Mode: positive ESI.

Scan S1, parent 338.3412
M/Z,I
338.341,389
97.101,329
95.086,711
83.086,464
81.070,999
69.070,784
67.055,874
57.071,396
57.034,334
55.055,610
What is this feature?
Composition C22H44NO+; not identified further. (p = 1.00). Elutes at 5.7 min.
Annotated peaks: 338.341: C22H44NO+ (precursor); 97.101: C7H13+; 95.086: C7H11+; 83.086: C6H11+; 81.070: C6H9+; 69.070: C5H9+; 67.055: C5H7+; 57.071: C4H9+; 57.034: C3H5O+; 55.055: C4H7+

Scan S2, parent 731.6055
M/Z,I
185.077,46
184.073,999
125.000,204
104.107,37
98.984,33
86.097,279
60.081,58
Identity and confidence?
Level 3: SM 36:1;O2 | C41H83N2O6P | [M+H]+. Only the total of carbons and double bonds is known. Elutes at 5.7 min.
Annotated peaks: 184.073: C5H15NO4P+; 125.000: C2H6O4P+; 86.097: C5H12N+; 60.081: C3H10N+

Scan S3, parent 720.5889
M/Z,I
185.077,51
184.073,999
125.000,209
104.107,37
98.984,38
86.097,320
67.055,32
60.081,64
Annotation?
Level 3: PC O-32:0 | C40H82NO7P | [M+H]+. Elutes at 5.7 min.
Annotated peaks: 184.073: C5H15NO4P+; 125.000: C2H6O4P+; 86.097: C5H12N+; 60.081: C3H10N+

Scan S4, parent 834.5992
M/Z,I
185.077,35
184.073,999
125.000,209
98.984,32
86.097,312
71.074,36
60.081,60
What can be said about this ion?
Lipid: PC 40:6 (C48H84NO8P, [M+H]+). Elutes at 5.7 min.
Annotated peaks: 184.073: C5H15NO4P+; 125.000: C2H6O4P+; 86.097: C5H12N+; 60.081: C3H10N+

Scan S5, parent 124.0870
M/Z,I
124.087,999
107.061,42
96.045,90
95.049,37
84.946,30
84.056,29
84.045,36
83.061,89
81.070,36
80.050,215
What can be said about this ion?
Composition C6H10N3+; not identified further. (p = 1.00). Elutes at 5.7 min.
Annotated peaks: 124.087: C6H10N3+ (precursor); 107.061: C6H7N2+ (loss of NH3); 84.056: C3H6N3+ (loss of C3H4); 83.061: C4H7N2+ (loss of C2H3N); 80.050: C5H6N+ (loss of CH4N2)

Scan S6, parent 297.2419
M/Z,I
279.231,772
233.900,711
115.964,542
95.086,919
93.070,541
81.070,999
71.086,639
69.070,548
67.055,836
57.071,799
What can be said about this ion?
Composition C18H33O3+; not identified further. (p = 1.00). Elutes at 5.7 min.
Annotated peaks: 279.231: C18H31O2+ (loss of H2O); 95.086: C7H11+; 93.070: C7H9+; 81.070: C6H9+; 71.086: C5H11+; 69.070: C5H9+; 67.055: C5H7+; 57.071: C4H9+

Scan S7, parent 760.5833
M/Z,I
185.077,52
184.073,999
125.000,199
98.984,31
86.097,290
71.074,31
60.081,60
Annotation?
PC 34:1, C42H82NO8P, [M+H]+; phosphatidylcholine by its class-specific fragments. Elutes at 5.8 min.
Annotated peaks: 184.073: C5H15NO4P+; 125.000: C2H6O4P+; 86.097: C5H12N+; 60.081: C3H10N+

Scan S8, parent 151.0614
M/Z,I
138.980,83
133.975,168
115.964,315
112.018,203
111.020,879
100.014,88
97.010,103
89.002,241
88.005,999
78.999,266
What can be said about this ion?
No confident match or formula. Elutes at 5.8 min.

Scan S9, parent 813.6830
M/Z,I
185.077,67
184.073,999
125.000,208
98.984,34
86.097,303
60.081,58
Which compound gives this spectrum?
Level 3: SM 42:2;O2 | C47H93N2O6P | [M+H]+. Sum composition; the individual chains are not resolved. Elutes at 5.8 min.
Annotated peaks: 184.073: C5H15NO4P+; 125.000: C2H6O4P+; 86.097: C5H12N+; 60.081: C3H10N+

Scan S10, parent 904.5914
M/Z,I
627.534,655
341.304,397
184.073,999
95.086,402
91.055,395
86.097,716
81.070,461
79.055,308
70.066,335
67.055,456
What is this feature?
Best ion formula, uncertain: C47H87NO13P+. This ion alone may not settle the call. (p = 0.65). Elutes at 5.8 min.
Annotated peaks: 627.534: C41H71O4+; 341.304: C21H41O3+; 184.073: C5H15NO4P+; 95.086: C7H11+; 91.055: C7H7+; 81.070: C6H9+; 79.055: C6H7+; 67.055: C5H7+

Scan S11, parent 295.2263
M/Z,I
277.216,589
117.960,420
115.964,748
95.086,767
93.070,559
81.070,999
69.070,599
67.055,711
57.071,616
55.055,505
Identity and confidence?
Composition C18H31O3+; not identified further. (p = 1.00). Elutes at 5.8 min.
Annotated peaks: 95.086: C7H11+; 93.070: C7H9+; 81.070: C6H9+; 69.070: C5H9+; 67.055: C5H7+; 57.071: C4H9+; 55.055: C4H7+

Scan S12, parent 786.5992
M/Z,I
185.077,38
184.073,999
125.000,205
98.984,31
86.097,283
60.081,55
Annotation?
phosphatidylcholine; PC 36:2; C44H84NO8P; [M+H]+. Elutes at 5.8 min.
Annotated peaks: 184.073: C5H15NO4P+; 125.000: C2H6O4P+; 86.097: C5H12N+; 60.081: C3H10N+

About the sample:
Organism: Mus musculus
MS platform: Q Exactive
Method: C8 column, positive mode, Q Exactive
Material: heart slices
Extract: dichloromethane-methanol (3:1)
Title: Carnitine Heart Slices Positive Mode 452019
